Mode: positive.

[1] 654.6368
95.085:3 109.101:2 127.075:2 254.284:3 266.284:27[C18H36N+] 284.295:36[C18H38NO+] 352.359:2 370.368:10[C23H48NO2+] 618.619:11[C41H80NO2+ (loss of 2 H2O)] 636.629:100[C41H82NO3+ (loss of H2O)]
Interpretation: Likely formula C41H83NO4 ([M+H]+, ion C41H84NO4+). Likely class: Sphingolipids. Estimated probability 1.00. Elutes at 62.5 min.

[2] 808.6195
95.085:8[C7H11+] 109.101:5[C8H13+] 121.101:8[C9H13+] 146.982:7 184.073:20[C5H15NO4P+] 294.316:9[C20H40N+] 363.290:21[C23H39O3+] 389.305:19[C25H41O3+] 392.293:20[C20H43NO4P+] 417.337:100[C27H45O3+]
Interpretation: Composition C47H87NO7P+; not identified further. Likely class: Glycerophospholipids. Estimated probability 0.98. Elutes at 62.6 min.

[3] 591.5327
95.085:54[C7H11+] 97.101:28[C7H13+] 109.101:40[C8H13+] 111.117:14[C8H15+] 121.101:20[C9H13+] 123.117:22[C9H15+] 135.117:22[C10H15+] 149.133:10[C11H17+] 265.253:11[C18H33O+] 591.534:100[C38H71O4+ (precursor)]
Interpretation: Composition C38H71O4+; not identified further. Likely class: Glycerolipids. Estimated probability 1.00. Elutes at 62.6 min.

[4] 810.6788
184.074:4 252.269:21[C17H34N+] 264.269:100[C18H34N+] 265.272:15 280.300:5[C19H38N+] 282.280:10[C18H36NO+] 292.300:24[C20H38N+] 630.620:16[C42H80NO2+ (loss of C6H12O6)] 631.623:6 632.635:8[C42H82NO2+ (loss of C6H10O6)]
Interpretation: Fragments are those of a hexosylceramide. Mass fits HexCer 18:1;O2/24:1, C48H91NO8, as [M+H]+. Elutes at 62.7 min.

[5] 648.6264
121.101:2 252.269:27[C17H34N+] 264.269:100[C18H34N+] 282.279:21[C18H36NO+] 292.300:3 618.619:2 630.618:8[C42H80NO2+ (loss of H2O)] 648.629:5[C42H82NO3+ (precursor)]
Interpretation: Head-group and chain ions give ceramide: Cer 18:1;O2/24:1, C42H81NO3, [M+H]+. Elutes at 62.8 min.

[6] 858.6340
91.054:7[C7H7+] 93.070:6[C7H9+] 105.070:5[C8H9+] 119.086:6[C9H11+] 131.086:6[C10H11+] 133.101:5[C10H13+] 184.073:19[C5H15NO4P+] 376.394:16[C26H50N+] 385.274:100[C25H37O3+] 474.371:29
Interpretation: Composition C51H89NO7P+; not identified further. Likely class: Glycerophospholipids. Estimated probability 0.98. Elutes at 62.9 min.

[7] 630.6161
264.269:100[C18H34N+] 265.078:2 266.277:7 341.354:3 345.328:2 384.441:10 408.458:4 602.742:2 612.720:14
Interpretation: Lipid: Cer 18:1;O2/24:1 (C42H81NO3, [M+H-H2O]+). Elutes at 62.9 min.

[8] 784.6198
184.073:19[C5H15NO4P+] 339.290:100[C21H39O3+] 340.293:11 348.363:7[C24H46N+] 367.321:23[C23H43O3+] 390.277:9 395.352:54[C25H47O3+] 396.356:7 421.368:11[C27H49O3+] 446.340:19[C24H49NO4P+]
Interpretation: Lipid PE O-40:3 (C45H86NO7P, [M+H]+); chains and positions are not fixed. Estimated probability 0.99. Elutes at 63.0 min.

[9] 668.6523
254.284:2 266.284:18[C18H36N+] 284.295:26[C18H38NO+] 294.316:3 312.326:4[C20H42NO+] 384.383:8[C24H50NO2+] 612.462:2 632.634:10[C42H82NO2+ (loss of 2 H2O)] 650.645:100[C42H84NO3+ (loss of H2O)]
Interpretation: Likely formula C42H85NO4 ([M+H]+, ion C42H86NO4+). Likely class: Sphingolipids. Estimated probability 1.00. Elutes at 63.4 min.

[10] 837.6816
146.982:12[C2H5NaO4P+] 184.073:2 614.624:2 632.635:2 654.616:100 655.622:9 778.609:43[C44H86NNaO6P+ (loss of C3H9N)] 779.615:4 837.683:4[C47H95N2NaO6P+ (precursor)]
Interpretation: Likely formula C47H95N2O6P ([M+Na]+, ion C47H95N2NaO6P+). Likely class: Sphingolipids. Estimated probability 0.99. Elutes at 63.6 min.

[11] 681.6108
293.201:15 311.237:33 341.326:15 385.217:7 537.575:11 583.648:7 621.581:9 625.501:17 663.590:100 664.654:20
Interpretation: No confident match or formula. Elutes at 63.7 min.

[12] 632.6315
95.085:4[C7H11+] 97.101:3[C7H13+] 109.101:3[C8H13+] 266.284:100[C18H36N+] 284.295:17[C18H38NO+] 349.347:3[C24H45O+] 366.373:6[C24H48NO+] 614.624:53[C42H80NO+ (loss of H2O)]
Interpretation: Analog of Cer 42:1;O2; mass difference -18.0106, -H2O. 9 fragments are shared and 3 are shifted. Ion formula C42H82NO2+. Suggests water lost: an anhydro form, or an in-source dehydration ion of the same compound. The formula is firmer than the structure. Elutes at 64.1 min.

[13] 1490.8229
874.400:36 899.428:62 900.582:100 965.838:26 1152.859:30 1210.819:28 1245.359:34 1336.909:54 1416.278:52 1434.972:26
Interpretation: Unknown. Elutes at 64.3 min.

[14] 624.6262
95.085:3[C7H11+] 266.285:20[C18H36N+] 268.300:20[C18H38N+] 284.295:39[C18H38NO+] 302.306:7[C18H40NO2+] 340.358:21[C22H46NO+] 356.354:2 588.608:7[C40H78NO+ (loss of 2 H2O)] 606.619:100[C40H80NO2+ (loss of H2O)]
Interpretation: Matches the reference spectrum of Cer 40:0;O2: C40H81NO3, ion [M+H]+. Only the total of carbons and double bonds is known. (ceramide). Elutes at 64.5 min.

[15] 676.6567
280.300:28[C19H38N+] 292.300:100[C20H38N+] 310.311:23[C20H40NO+] 658.650:6[C44H84NO2+ (loss of H2O)] 676.663:2[C44H86NO3+ (precursor)]
Interpretation: Likely formula C44H85NO3 ([M+H]+, ion C44H86NO3+). Likely class: Sphingolipids. Estimated probability 0.99. Elutes at 64.6 min.

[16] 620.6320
266.284:100[C18H36N+] 267.288:8 284.295:14[C18H38NO+] 354.373:33[C23H48NO+] 355.377:4 602.624:39[C41H80NO+ (loss of H2O)] 603.627:8 620.634:5[C41H82NO2+ (precursor)]
Interpretation: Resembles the [M+H]+ spectrum of Cer 40:1;O2 (m/z 622.6133); the precursor differs by +CH2 -O. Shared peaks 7, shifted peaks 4. Likely C41H81NO2, observed as [M+H]+. The link is tentative. Elutes at 65.1 min.

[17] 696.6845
95.085:3 109.101:2 254.041:2 282.316:4[C19H40N+] 294.316:34[C20H40N+] 312.326:43[C20H42NO+] 366.373:3 384.384:10[C24H50NO2+] 660.666:13[C44H86NO2+ (loss of 2 H2O)] 678.675:100[C44H88NO3+ (loss of H2O)]
Interpretation: Likely formula C44H89NO4 ([M+H]+, ion C44H90NO4+). Likely class: Sphingolipids. Estimated probability 0.99. Elutes at 65.1 min.

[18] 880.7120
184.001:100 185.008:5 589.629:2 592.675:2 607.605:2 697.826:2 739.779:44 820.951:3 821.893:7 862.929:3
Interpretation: Unknown. Elutes at 65.9 min.

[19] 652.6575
266.285:17[C18H36N+] 268.300:80[C18H38N+] 269.304:9 284.295:31[C18H38NO+] 302.306:6[C18H40NO2+] 368.389:16[C24H50NO+] 384.384:8 616.640:7[C42H82NO+ (loss of 2 H2O)] 634.650:100[C42H84NO2+ (loss of H2O)] 635.654:30
Interpretation: C42H85NO3, [M+H]+: Cer 42:0;O2 or an isomer (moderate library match). Sum composition; the individual chains are not resolved. Class: ceramide. Elutes at 66.1 min.

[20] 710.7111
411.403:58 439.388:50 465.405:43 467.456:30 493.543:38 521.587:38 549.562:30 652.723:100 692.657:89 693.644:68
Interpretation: Unassigned. Elutes at 66.3 min.

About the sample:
Species: Homo sapiens
Acquired on: LTQ Orbitrap Velos
This injection: time: 0 hours; method: lipidomics, positive mode; material: Calu-3 2B4 cells; treatment: icMERS-CoV infection
Project: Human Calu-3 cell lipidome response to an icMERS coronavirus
